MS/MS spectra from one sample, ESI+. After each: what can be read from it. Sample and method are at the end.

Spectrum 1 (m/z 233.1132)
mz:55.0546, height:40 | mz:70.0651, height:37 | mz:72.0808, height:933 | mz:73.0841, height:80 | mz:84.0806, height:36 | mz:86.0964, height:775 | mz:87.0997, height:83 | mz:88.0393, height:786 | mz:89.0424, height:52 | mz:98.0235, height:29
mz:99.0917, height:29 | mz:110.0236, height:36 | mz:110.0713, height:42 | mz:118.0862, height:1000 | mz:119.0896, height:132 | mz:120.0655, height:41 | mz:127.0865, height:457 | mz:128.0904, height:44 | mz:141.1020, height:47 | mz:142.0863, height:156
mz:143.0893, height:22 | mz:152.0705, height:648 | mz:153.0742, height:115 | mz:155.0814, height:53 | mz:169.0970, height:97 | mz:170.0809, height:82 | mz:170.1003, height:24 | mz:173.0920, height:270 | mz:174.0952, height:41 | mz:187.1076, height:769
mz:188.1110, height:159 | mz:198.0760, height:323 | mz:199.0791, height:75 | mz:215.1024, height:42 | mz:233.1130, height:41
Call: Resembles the [M+H]+ spectrum of aspartylleucine (CC(C)CC(NC(=O)C(N)CC(=O)O)C(=O)O, m/z 247.1288); the precursor differs by -CH2. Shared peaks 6, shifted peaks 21. So [M+H]+ of C9H16N2O5. Reads as one CH2 fewer (demethylated form or lower homolog). The link is tentative. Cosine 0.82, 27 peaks. Elutes at 1.4 min.

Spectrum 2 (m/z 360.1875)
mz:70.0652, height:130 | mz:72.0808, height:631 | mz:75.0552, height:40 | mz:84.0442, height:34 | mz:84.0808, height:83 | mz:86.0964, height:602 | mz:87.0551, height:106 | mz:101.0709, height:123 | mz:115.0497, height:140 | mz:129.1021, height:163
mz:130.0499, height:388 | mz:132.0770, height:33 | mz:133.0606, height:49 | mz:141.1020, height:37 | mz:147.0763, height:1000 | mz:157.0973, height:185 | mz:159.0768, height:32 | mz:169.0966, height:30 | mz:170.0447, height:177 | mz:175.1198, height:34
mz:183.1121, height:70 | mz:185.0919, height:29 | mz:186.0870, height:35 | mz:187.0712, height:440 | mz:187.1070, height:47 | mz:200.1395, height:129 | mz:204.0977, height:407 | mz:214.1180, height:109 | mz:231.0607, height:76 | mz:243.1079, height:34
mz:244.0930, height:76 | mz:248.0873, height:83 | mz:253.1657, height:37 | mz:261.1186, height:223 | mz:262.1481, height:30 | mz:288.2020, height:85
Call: Ion C14H26N5O6+, likely [M+H]+ of C14H25N5O6; structure open. Class: Polypeptides. Elutes at 1.4 min.
Structure candidates for C14H25N5O6 [M+H]+, most likely first: CC(C)C(N)C(=O)NCC(=O)NCC(=O)NC(CCC(N)=O)C(=O)O (in silico) (0.19) | something else (0.81)

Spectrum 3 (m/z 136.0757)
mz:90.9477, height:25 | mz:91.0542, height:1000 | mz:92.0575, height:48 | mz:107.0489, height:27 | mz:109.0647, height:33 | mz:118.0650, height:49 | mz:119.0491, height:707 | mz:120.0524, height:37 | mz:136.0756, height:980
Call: Composition C8H10NO+; not identified further. Possibly formed in the source. Elutes at 1.4 min.

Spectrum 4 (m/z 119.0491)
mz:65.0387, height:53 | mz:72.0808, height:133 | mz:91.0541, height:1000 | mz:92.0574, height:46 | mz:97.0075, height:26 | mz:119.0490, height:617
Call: Composition C8H7O+; not identified further. Possibly formed in the source. Elutes at 1.4 min.

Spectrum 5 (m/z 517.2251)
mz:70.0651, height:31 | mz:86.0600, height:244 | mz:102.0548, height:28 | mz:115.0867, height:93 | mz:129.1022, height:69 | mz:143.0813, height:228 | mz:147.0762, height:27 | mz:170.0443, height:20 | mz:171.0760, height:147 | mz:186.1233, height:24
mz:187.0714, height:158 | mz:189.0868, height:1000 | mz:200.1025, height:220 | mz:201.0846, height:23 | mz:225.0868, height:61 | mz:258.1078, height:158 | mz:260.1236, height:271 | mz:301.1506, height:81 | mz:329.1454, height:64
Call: Ion C20H33N6O10+, likely [M+H]+ of C20H32N6O10; structure open. Elutes at 1.5 min.

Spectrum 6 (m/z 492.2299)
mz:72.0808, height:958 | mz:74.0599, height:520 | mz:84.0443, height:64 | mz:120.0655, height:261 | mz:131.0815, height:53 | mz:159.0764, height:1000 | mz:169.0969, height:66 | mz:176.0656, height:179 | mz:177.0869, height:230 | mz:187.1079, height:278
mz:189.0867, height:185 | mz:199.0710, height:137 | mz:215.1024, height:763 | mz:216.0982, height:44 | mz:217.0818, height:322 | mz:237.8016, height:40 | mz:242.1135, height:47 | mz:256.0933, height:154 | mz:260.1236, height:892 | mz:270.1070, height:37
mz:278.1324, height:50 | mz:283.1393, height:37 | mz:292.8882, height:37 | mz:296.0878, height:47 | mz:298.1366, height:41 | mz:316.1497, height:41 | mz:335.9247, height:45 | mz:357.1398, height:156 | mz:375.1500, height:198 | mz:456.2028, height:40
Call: Ion C19H34N5O10+, likely [M+H]+ of C19H33N5O10; structure open. Class: Polypeptides. Elutes at 1.5 min.
Structure candidates for C19H33N5O10 [M+H]+, most likely first: CC(C)C(N)C(=O)NC(CC(=O)O)C(=O)NC(C(=O)NCC(=O)NC(C(=O)O)C(C)O)C(C)O (in silico) (0.20) | something else (0.80)

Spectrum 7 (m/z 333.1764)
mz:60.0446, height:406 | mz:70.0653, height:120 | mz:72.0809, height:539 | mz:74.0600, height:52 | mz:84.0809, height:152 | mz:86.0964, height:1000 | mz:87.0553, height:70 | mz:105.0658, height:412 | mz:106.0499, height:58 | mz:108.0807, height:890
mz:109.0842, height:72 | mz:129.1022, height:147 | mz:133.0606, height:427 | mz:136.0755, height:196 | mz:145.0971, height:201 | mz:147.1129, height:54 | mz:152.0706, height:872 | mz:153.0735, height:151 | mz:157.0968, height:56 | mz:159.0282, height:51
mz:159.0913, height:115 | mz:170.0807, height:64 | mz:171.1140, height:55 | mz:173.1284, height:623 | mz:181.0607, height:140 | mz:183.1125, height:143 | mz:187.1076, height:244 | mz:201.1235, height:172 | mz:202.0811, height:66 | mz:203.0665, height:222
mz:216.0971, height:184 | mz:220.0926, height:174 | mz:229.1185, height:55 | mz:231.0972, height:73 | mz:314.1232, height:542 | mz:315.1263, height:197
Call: Ion C13H25N4O6+, likely [M+H]+ of C13H24N4O6; structure open. Elutes at 1.5 min.

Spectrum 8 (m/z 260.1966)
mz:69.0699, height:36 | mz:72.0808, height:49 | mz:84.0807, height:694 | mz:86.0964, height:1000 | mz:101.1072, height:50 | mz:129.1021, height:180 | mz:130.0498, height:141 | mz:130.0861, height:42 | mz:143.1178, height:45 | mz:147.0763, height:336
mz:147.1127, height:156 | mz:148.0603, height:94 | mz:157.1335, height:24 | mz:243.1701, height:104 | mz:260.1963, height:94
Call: Ion C12H26N3O3+, likely [M+H]+ of C12H25N3O3; structure open. Class: Carboxylic acids and derivatives. Elutes at 1.5 min.
Structure candidates for C12H25N3O3 [M+H]+, most likely first: isoleucyl-lysine, CCC(C)C(N)C(=O)NC(CCCCN)C(=O)O (0.17) | leucyllysine, CC(C)CC(N)C(=O)NC(CCCCN)C(=O)O (0.10) | H-Lys-Leu-OH, CC(C)CC(NC(=O)C(N)CCCCN)C(=O)O (0.04) | Lysyl-Isoleucine, CCC(C)C(NC(=O)C(N)CCCCN)C(=O)O (0.04) | something else (0.65)

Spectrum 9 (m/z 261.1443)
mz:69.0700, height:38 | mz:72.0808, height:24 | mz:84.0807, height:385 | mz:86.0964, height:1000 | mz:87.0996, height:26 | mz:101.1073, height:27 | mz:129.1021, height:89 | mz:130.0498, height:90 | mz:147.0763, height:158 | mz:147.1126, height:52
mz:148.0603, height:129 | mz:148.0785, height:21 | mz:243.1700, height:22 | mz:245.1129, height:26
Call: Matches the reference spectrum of Leu-Glu. Formula C11H20N2O5, ion [M+H]+, structure CC(C)CC(N)C(=O)NC(CCC(=O)O)C(=O)O. Regioisomers cannot be ruled out by MS2. Class: Organic acids and derivatives > Carboxylic acids and derivatives. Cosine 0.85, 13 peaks. Elutes at 1.5 min.

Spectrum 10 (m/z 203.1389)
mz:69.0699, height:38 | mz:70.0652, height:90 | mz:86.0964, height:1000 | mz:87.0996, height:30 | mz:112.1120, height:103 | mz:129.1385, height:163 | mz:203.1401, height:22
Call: Composition C9H19N2O3+; not identified further. Class: Carboxylic acids and derivatives. Elutes at 1.5 min.

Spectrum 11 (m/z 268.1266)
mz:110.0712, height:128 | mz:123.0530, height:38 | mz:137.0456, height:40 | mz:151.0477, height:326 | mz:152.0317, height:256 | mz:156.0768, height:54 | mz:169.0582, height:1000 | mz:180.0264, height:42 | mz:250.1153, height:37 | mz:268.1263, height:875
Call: Ion C10H19N3NaO4+, likely [M+Na]+ of C10H19N3O4; structure open. Class: Carboxylic acids and derivatives. Elutes at 1.6 min.
Structure candidates for C10H19N3O4 [M+Na]+, most likely first: H-Val-Gln-OH, CC(C)C(N)C(=O)NC(CCC(N)=O)C(=O)O (0.15) | Glutaminyl-Valine, CC(C)C(NC(=O)C(N)CCC(N)=O)C(=O)O (0.06) | something else (0.79)

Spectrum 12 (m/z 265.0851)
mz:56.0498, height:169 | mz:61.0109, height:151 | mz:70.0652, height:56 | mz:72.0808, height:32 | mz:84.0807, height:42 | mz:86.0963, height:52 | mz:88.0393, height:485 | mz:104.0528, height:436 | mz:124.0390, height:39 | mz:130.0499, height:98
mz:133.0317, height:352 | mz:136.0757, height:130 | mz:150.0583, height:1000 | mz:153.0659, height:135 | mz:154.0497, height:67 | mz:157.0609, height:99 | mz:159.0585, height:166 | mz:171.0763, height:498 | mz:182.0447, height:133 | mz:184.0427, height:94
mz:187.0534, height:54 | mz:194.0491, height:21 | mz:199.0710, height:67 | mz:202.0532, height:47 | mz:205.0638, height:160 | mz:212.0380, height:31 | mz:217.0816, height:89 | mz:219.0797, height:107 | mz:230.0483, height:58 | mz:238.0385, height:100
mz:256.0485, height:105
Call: Ion C9H17N2O5S+, likely [M+H]+ of C9H16N2O5S; structure open. Class: Carboxylic acids and derivatives. Elutes at 1.6 min.
Structure candidates for C9H16N2O5S [M+H]+, most likely first: Asp-Met, CSCCC(NC(=O)C(N)CC(=O)O)C(=O)O (0.47) | something else (0.53)

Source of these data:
Organism listed for the study: Mammalia
Mass spectrometer: Q Exactive
Run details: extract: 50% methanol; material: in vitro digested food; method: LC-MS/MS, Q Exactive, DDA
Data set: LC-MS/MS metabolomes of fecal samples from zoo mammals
